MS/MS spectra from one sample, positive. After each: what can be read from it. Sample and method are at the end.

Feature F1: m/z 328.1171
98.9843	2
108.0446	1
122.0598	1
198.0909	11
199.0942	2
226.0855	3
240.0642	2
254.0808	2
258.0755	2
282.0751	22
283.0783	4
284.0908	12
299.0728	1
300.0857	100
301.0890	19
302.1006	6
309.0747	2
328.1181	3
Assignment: Ion C18H18NO5+, likely [M+H]+ of C18H17NO5; structure open. RT 157 s.
Fragment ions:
  328.1181 C18H18NO5+ precursor
  300.0857 C16H14NO5+
  284.0908 C16H14NO4+
  282.0751 C16H12NO4+
  198.0909 C13H12NO+

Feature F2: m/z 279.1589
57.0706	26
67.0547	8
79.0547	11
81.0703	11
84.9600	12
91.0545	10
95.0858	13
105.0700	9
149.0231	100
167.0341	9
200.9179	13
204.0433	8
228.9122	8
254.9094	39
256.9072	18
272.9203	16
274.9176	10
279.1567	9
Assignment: Ion formula C16H23O4+; adduct and structure open. RT 56 s.
Structure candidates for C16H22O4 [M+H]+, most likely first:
  Octyl hydrogen phthalate, CCCCCCCCOC(=O)c1ccccc1C(=O)O 0.07
  Diisobutyl phthalate, CC(C)COC(=O)c1ccccc1C(=O)OCC(C)C 0.03
  something else 0.90
Fragment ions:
  279.1567 C16H23O4+ precursor
  167.0341 C8H7O4+
  149.0231 C8H5O3+
  105.0700 C8H9+
  95.0858 C7H11+
  91.0545 C7H7+
  81.0703 C6H9+
  79.0547 C6H7+
  67.0547 C5H7+
  57.0706 C4H9+

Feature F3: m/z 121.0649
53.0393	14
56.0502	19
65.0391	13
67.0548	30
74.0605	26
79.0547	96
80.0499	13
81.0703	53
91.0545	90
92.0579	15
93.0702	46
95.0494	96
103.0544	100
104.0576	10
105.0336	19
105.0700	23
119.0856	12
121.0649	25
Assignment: Ion formula C8H9O+; adduct and structure open. RT 11 s.
Fragment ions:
  121.0649 C8H9O+ precursor
  105.0336 C7H5O+
  103.0544 C8H7+
  95.0494 C6H7O+
  93.0702 C7H9+
  91.0545 C7H7+
  79.0547 C6H7+
  67.0548 C5H7+
  65.0391 C5H5+
  53.0393 C4H5+

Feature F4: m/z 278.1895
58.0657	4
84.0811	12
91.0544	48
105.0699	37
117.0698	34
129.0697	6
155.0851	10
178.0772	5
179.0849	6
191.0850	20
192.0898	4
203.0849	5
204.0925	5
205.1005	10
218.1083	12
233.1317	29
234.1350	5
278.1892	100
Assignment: Amitriptyline, C20H23N, [M+H]+, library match (level 2). SMILES CN(C)CCC=C1c2ccccc2CCc2ccccc21. Class: Benzenoids > Dibenzocycloheptenes. RT 153 s.
Fragment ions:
  278.1892 C20H24N+ precursor
  233.1317 C18H17+
  218.1083 C17H14+•
  205.1005 C16H13+
  204.0925 C16H12+•
  191.0850 C15H11+
  179.0849 C14H11+
  178.0772 C14H10+•
  155.0851 C12H11+
  129.0697 C10H9+
  117.0698 C9H9+
  105.0699 C8H9+
  91.0544 C7H7+ benzyl/tropylium
  84.0811 C5H10N+
  58.0657 C3H8N+ dimethyliminium

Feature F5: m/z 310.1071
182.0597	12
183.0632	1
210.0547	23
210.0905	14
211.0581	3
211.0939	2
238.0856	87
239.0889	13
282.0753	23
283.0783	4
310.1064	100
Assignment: Tentative composition C18H16NO4+. RT 133 s.
Fragment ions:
  310.1064 C18H16NO4+ precursor
  282.0753 C16H12NO4+
  238.0856 C15H12NO2+
  210.0905 C14H12NO+
  210.0547 C13H8NO2+
  182.0597 C12H8NO+

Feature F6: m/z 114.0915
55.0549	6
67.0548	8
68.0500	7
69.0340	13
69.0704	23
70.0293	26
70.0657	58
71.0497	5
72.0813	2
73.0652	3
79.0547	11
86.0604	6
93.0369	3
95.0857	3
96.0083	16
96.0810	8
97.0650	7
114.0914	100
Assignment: Ion formula C6H12NO+; adduct and structure open. RT 12 s.
Fragment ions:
  114.0914 C6H12NO+ precursor
  97.0650 C6H9O+
  96.0810 C6H10N+
  86.0604 C4H8NO+
  79.0547 C6H7+
  73.0652 C4H9O+
  71.0497 C4H7O+
  70.0657 C4H8N+
  70.0293 C3H4NO+
  69.0704 C5H9+
  69.0340 C4H5O+
  68.0500 C4H6N+
  67.0548 C5H7+
  55.0549 C4H7+

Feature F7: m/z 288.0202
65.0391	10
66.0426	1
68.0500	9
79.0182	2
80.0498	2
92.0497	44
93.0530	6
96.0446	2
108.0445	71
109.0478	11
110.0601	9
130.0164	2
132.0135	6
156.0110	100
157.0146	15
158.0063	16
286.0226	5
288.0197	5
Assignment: Ion C10H11ClN3O3S+, likely [M+H]+ of C10H10ClN3O3S; structure open. RT 144 s.
Structure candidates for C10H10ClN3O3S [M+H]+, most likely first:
  Cc1onc(NS(=O)(=O)c2ccc(N)cc2)c1Cl 0.59
  something else 0.41
Fragment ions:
  288.0197 C10H11ClN3O3S+ precursor
  156.0110 C6H6NO2S+
  110.0601 C6H8NO+
  108.0445 C6H6NO+
  92.0497 C6H6N+
  68.0500 C4H6N+
  65.0391 C5H5+

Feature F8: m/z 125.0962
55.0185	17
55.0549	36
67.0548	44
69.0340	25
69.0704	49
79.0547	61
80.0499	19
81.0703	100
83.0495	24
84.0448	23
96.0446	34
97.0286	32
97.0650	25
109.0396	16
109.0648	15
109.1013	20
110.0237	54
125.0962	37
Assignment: Ion C8H13O+, likely [M+H]+ of C8H12O; structure open. RT 11 s.
Fragment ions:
  125.0962 C8H13O+ precursor
  109.0648 C7H9O+
  97.0650 C6H9O+
  83.0495 C5H7O+
  81.0703 C6H9+
  79.0547 C6H7+
  69.0704 C5H9+
  69.0340 C4H5O+
  67.0548 C5H7+
  55.0549 C4H7+
  55.0185 C3H3O+

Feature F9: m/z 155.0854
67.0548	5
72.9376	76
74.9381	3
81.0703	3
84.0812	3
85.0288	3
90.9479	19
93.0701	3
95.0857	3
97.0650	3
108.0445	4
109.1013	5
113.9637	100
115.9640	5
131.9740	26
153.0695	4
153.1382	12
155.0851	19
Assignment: No annotation. RT 156 s.

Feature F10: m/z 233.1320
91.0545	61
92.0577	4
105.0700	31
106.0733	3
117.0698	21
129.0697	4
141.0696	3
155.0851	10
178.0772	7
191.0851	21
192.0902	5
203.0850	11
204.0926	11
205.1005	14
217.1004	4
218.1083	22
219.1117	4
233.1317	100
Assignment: Ion formula C18H17+; adduct and structure open. Co-elutes with F4, which gives this ion as a fragment: possibly formed in the source. RT 154 s.
Fragment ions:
  233.1317 C18H17+ precursor
  218.1083 C17H14+•
  217.1004 C17H13+
  205.1005 C16H13+
  204.0926 C16H12+•
  203.0850 C16H11+
  191.0851 C15H11+
  178.0772 C14H10+•
  155.0851 C12H11+
  141.0696 C11H9+
  129.0697 C10H9+
  117.0698 C9H9+
  105.0700 C8H9+
  91.0545 C7H7+

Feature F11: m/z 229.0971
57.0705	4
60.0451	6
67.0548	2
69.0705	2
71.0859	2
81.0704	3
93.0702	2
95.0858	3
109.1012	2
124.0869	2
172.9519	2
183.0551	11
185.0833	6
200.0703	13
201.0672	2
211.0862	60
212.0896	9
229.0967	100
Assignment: Ion formula C13H13N2O2+; adduct and structure open. RT 128 s.
Fragment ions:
  229.0967 C13H13N2O2+ precursor
  211.0862 C13H11N2O+
  200.0703 C12H10NO2+
  185.0833 C12H11NO+•
  183.0551 C11H7N2O+
  81.0704 C6H9+
  60.0451 C2H6NO+

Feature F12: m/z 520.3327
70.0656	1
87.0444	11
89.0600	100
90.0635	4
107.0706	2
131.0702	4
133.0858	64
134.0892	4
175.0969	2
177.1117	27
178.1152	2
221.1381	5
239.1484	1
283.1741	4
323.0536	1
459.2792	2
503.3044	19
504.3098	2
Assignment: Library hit: undecaethylene glycol; C22H46O12; [M+NH4]+; OCCOCCOCCOCCOCCOCCOCCOCCOCCOCCOCCO. (Organooxygen compounds). RT 138 s.
Fragment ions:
  503.3044 C22H47O12+
  221.1381 C10H21O5+
  177.1117 C8H17O4+
  175.0969 C8H15O4+
  133.0858 C6H13O3+
  131.0702 C6H11O3+
  89.0600 C4H9O2+
  87.0444 C4H7O2+

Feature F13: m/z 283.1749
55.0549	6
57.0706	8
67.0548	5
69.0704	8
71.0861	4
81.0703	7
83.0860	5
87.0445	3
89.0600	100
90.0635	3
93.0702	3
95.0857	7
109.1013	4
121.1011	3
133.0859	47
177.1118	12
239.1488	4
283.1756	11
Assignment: Level 3: C12H26O7 | [M+H]+ | Hexaethylene glycol or isomer | OCCOCCOCCOCCOCCOCCO. Compound class: Organic oxygen compounds / Organooxygen compounds. RT 130 s.
Fragment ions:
  283.1756 C12H27O7+ precursor
  239.1488 C10H23O6+
  177.1118 C8H17O4+
  133.0859 C6H13O3+
  89.0600 C4H9O2+
  87.0445 C4H7O2+

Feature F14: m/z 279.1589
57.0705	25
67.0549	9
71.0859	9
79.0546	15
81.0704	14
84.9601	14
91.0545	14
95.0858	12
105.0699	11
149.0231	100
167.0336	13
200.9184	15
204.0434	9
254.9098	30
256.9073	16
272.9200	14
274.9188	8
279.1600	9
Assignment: Ion formula C16H23O4+; adduct and structure open. RT 35 s.
Structure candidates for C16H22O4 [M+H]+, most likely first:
  Octyl hydrogen phthalate, CCCCCCCCOC(=O)c1ccccc1C(=O)O 0.07
  Diisobutyl phthalate, CC(C)COC(=O)c1ccccc1C(=O)OCC(C)C 0.05
  MEHP, CCCCC(CC)COC(=O)c1ccccc1C(=O)O 0.03
  Dibutyl phthalate, CCCCOC(=O)c1ccccc1C(=O)OCCCC 0.03
  something else 0.82
Fragment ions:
  279.1600 C16H23O4+ precursor
  167.0336 C8H7O4+
  149.0231 C8H5O3+
  105.0699 C8H9+
  95.0858 C7H11+
  91.0545 C7H7+
  81.0704 C6H9+
  79.0546 C6H7+
  71.0859 C5H11+
  67.0549 C5H7+
  57.0705 C4H9+

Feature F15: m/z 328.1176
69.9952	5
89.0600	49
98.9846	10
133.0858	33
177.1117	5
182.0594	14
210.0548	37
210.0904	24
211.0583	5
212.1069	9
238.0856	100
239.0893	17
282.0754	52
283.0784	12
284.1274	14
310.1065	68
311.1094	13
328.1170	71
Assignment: Ion C18H18NO5+, likely [M+H]+ of C18H17NO5; structure open. RT 133 s.
Fragment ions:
  328.1170 C18H18NO5+ precursor
  310.1065 C18H16NO4+
  284.1274 C17H18NO3+
  282.0754 C16H12NO4+
  238.0856 C15H12NO2+
  212.1069 C14H14NO+
  210.0904 C14H12NO+
  210.0548 C13H8NO2+
  182.0594 C12H8NO+

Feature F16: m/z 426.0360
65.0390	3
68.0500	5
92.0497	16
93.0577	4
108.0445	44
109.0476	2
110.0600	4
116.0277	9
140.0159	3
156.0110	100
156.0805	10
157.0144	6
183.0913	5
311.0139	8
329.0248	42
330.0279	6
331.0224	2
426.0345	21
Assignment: Ion C15H16N5O4S3+, likely [M+H]+ of C15H15N5O4S3; structure open. Likely class: Benzene and substituted derivatives. RT 150 s.
Structure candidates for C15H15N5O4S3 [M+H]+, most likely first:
  Cc1nnc(NS(=O)(=O)c2ccc(NS(=O)(=O)c3ccc(N)cc3)cc2)s1 (in silico) 0.22
  something else 0.78
Fragment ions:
  426.0345 C15H16N5O4S3+ precursor
  329.0248 C10H11N5O4S2+•
  156.0805 C11H10N+
  156.0110 C6H6NO2S+
  116.0277 C3H6N3S+
  108.0445 C6H6NO+
  92.0497 C6H6N+
  68.0500 C4H6N+

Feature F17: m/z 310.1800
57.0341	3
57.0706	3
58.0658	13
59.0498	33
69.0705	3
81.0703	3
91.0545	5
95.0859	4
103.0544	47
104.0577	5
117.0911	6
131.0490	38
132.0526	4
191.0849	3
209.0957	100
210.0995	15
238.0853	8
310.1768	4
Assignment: Ion formula C20H24NO2+; adduct and structure open. RT 148 s.
Fragment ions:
  310.1768 C20H24NO2+ precursor
  238.0853 C15H12NO2+
  209.0957 C15H13O+
  131.0490 C9H7O+
  117.0911 C6H13O2+
  103.0544 C8H7+
  91.0545 C7H7+
  59.0498 C3H7O+
  58.0658 C3H8N+

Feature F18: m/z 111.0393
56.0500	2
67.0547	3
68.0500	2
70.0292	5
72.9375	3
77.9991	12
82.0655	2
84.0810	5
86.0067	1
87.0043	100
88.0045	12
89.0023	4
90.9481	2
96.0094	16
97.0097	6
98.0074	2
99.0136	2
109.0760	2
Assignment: Unassigned. RT 155 s.

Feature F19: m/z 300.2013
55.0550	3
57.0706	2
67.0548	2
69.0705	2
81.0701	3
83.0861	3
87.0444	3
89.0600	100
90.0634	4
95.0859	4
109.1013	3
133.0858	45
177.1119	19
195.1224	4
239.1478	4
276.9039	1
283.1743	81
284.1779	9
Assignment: Best structure, with high confidence: Hexaethylene glycol, OCCOCCOCCOCCOCCOCCO (C12H26O7, [M+NH4]+). Likely class: Organooxygen compounds. RT 129 s.
Structure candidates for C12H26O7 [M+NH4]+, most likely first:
  Hexaethylene glycol, OCCOCCOCCOCCOCCOCCO 0.93
  something else 0.07
Fragment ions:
  283.1743 C12H27O7+
  195.1224 C8H19O5+
  133.0858 C6H13O3+
  89.0600 C4H9O2+

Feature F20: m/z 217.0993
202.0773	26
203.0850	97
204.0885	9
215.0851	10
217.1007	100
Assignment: Ion formula C17H13+; adduct and structure open. RT 154 s.
Fragment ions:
  217.1007 C17H13+ precursor
  203.0850 C16H11+
  202.0773 C16H10+•

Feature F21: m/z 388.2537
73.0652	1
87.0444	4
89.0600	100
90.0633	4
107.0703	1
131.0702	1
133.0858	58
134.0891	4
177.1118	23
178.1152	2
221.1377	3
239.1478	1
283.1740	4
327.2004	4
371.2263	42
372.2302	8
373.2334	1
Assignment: Best structure, with high confidence: Octaethylene glycol, OCCOCCOCCOCCOCCOCCOCCOCCO (C16H34O9, [M+NH4]+). Likely class: Organooxygen compounds. RT 134 s.
Structure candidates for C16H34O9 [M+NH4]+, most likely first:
  Octaethylene glycol, OCCOCCOCCOCCOCCOCCOCCOCCO 0.91
  something else 0.09
Fragment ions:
  371.2263 C16H35O9+
  283.1740 C12H27O7+
  177.1118 C8H17O4+
  133.0858 C6H13O3+
  89.0600 C4H9O2+
  87.0444 C4H7O2+

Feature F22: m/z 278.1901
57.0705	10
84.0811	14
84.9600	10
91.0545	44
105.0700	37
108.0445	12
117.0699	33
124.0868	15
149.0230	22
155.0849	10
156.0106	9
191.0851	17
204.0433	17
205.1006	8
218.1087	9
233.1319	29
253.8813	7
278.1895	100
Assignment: Ion formula C20H24N+; adduct and structure open. Likely class: Dibenzocycloheptenes. RT 15 s.
Fragment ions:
  278.1895 C20H24N+ precursor
  233.1319 C18H17+
  218.1087 C17H14+•
  205.1006 C16H13+
  191.0851 C15H11+
  155.0849 C12H11+
  117.0699 C9H9+
  105.0700 C8H9+
  91.0545 C7H7+
  84.0811 C5H10N+
  57.0705 C4H9+

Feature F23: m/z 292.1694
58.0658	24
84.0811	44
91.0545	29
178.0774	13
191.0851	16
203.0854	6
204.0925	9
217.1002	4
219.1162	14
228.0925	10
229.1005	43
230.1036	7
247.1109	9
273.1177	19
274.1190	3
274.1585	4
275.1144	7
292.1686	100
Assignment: Ion C20H22NO+, likely [M+H]+ of C20H21NO; structure open. Likely class: Dibenzocycloheptenes. RT 147 s.
Structure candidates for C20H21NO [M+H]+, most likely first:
  CN(C)CCC=C1c2ccccc2C2OC2c2ccccc21 0.24
  CN(C)CCC=C1c2ccccc2CC(=O)c2ccccc21 (in silico) 0.14
  something else 0.62
Fragment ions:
  292.1686 C20H22NO+ precursor
  274.1585 C20H20N+
  247.1109 C18H15O+
  229.1005 C18H13+
  228.0925 C18H12+•
  219.1162 C17H15+
  217.1002 C17H13+
  204.0925 C16H12+•
  203.0854 C16H11+
  191.0851 C15H11+
  178.0774 C14H10+•
  91.0545 C7H7+
  84.0811 C5H10N+
  58.0658 C3H8N+

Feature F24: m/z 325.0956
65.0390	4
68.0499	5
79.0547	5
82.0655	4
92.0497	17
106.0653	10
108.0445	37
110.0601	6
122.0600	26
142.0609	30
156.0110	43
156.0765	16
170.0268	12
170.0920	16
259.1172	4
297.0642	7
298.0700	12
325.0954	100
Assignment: Ion C13H17N4O4S+, likely [M+H]+ of C13H16N4O4S; structure open. Likely class: Benzene and substituted derivatives. RT 157 s.
Fragment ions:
  325.0954 C13H17N4O4S+ precursor
  297.0642 C11H13N4O4S+
  170.0920 C7H12N3O2+
  170.0268 C7H8NO2S+
  156.0765 C6H10N3O2+
  156.0110 C6H6NO2S+
  142.0609 C5H8N3O2+
  122.0600 C7H8NO+
  110.0601 C6H8NO+
  108.0445 C6H6NO+
  106.0653 C7H8N+
  92.0497 C6H6N+
  82.0655 C5H8N+
  79.0547 C6H7+
  68.0499 C4H6N+
  65.0390 C5H5+

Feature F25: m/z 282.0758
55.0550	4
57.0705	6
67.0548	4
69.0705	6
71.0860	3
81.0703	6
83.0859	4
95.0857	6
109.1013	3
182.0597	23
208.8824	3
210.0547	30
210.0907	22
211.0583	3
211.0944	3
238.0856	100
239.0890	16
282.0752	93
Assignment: Tentative composition C16H12NO4+. RT 31 s.
Fragment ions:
  282.0752 C16H12NO4+ precursor
  238.0856 C15H12NO2+
  210.0907 C14H12NO+
  210.0547 C13H8NO2+
  182.0597 C12H8NO+

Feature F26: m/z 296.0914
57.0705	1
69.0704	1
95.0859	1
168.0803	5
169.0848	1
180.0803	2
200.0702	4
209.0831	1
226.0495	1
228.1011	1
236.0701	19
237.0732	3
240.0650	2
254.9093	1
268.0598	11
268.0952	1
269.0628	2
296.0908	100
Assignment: Tentative composition C17H14NO4+. RT 125 s.
Fragment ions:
  296.0908 C17H14NO4+ precursor
  268.0598 C15H10NO4+
  240.0650 C14H10NO3+
  236.0701 C15H10NO2+
  226.0495 C13H8NO3+
  200.0702 C12H10NO2+
  180.0803 C13H10N+
  168.0803 C12H10N+

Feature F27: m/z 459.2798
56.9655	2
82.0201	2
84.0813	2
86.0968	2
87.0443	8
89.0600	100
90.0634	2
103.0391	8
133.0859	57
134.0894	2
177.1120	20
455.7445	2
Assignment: Best structure, with high confidence: decaethylene glycol, OCCOCCOCCOCCOCCOCCOCCOCCOCCOCCO (C20H42O11, [M+H]+). Likely class: Organooxygen compounds. RT 137 s.
Structure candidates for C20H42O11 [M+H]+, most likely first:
  decaethylene glycol, OCCOCCOCCOCCOCCOCCOCCOCCOCCOCCO 0.91
  something else 0.09
Fragment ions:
  177.1120 C8H17O4+
  133.0859 C6H13O3+
  103.0391 C4H7O3+
  89.0600 C4H9O2+
  87.0443 C4H7O2+

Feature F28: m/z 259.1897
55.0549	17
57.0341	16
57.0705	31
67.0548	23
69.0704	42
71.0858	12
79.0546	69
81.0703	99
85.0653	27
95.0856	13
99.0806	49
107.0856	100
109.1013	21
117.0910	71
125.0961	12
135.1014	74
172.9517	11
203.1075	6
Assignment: Ion C14H27O4+, likely [M+H]+ of C14H26O4; structure open. RT 152 s.
Fragment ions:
  135.1014 C6H15O3+
  125.0961 C8H13O+
  117.0910 C6H13O2+
  109.1013 C8H13+
  107.0856 C8H11+
  99.0806 C6H11O+
  95.0856 C7H11+
  85.0653 C5H9O+
  81.0703 C6H9+
  79.0546 C6H7+
  71.0858 C5H11+
  69.0704 C5H9+
  67.0548 C5H7+
  57.0705 C4H9+
  57.0341 C3H5O+
  55.0549 C4H7+

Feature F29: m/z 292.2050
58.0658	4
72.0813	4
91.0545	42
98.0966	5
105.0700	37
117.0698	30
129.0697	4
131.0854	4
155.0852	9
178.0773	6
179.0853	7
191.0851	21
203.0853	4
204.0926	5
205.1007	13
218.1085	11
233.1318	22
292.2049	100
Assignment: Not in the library, but it fragments like Nortriptyline (CNCCC=C1c2ccccc2CCc2ccccc21) offset by +28.0313 = +C2H4. Ion C21H26N+, neutral C21H25N. Treat the relationship as a lead only. RT 157 s.
Fragment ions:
  292.2049 C21H26N+ precursor
  233.1318 C18H17+
  218.1085 C17H14+•
  205.1007 C16H13+
  204.0926 C16H12+•
  191.0851 C15H11+
  179.0853 C14H11+
  178.0773 C14H10+•
  155.0852 C12H11+
  131.0854 C10H11+
  129.0697 C10H9+
  117.0698 C9H9+
  105.0700 C8H9+
  98.0966 C6H12N+
  91.0545 C7H7+
  72.0813 C4H10N+

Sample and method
Acquired on: Q Exactive Plus
Sample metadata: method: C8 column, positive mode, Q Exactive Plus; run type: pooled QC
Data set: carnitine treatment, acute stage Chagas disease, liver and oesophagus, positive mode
